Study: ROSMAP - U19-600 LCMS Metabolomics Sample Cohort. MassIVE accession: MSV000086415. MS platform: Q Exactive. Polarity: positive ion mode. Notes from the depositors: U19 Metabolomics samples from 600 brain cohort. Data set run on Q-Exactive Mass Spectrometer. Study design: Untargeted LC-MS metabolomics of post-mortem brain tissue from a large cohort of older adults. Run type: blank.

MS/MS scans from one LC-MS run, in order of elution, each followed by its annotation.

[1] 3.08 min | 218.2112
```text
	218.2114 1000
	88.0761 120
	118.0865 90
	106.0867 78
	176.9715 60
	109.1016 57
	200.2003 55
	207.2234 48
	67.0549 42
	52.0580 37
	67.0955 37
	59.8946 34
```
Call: Composition C12H28NO2+; not identified further.
Candidates for C12H24O2 [M+NH4]+, with the chance of each: Dodecanoic acid, CCCCCCCCCCCC(=O)O 30% | Methyl undecanoate, CCCCCCCCCCC(=O)OC 5% | other 65%

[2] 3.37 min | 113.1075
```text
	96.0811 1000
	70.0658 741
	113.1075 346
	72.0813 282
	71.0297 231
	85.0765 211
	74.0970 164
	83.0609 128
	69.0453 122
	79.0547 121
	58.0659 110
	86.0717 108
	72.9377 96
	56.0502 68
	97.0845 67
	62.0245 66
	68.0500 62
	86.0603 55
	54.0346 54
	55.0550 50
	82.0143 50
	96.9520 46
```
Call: Ion C6H13N2+, likely [M+H]+ of C6H12N2; structure open.

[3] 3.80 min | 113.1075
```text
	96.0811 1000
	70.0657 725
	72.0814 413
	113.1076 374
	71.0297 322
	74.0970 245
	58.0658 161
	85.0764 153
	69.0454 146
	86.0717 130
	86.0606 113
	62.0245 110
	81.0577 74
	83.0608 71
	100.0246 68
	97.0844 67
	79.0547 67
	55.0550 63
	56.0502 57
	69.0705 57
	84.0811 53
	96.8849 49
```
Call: Composition C6H13N2+; not identified further.

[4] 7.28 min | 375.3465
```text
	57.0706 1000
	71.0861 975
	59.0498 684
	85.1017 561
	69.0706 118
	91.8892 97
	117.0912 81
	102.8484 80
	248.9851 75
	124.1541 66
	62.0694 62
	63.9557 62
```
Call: Ion C22H47O4+, likely [M+H]+ of C22H46O4; structure open.
Candidates for C22H46O4 [M+H]+, with the chance of each: 2-[2-[2-(11-methyldodecoxy)propoxy]propoxy]propan-1-ol, CC(C)CCCCCCCCCCOC(C)COC(C)COC(C)CO 9% | CCCCCCCCCCCCCOCC(C)OCC(C)OCC(C)O (in silico) 7% | other 84%
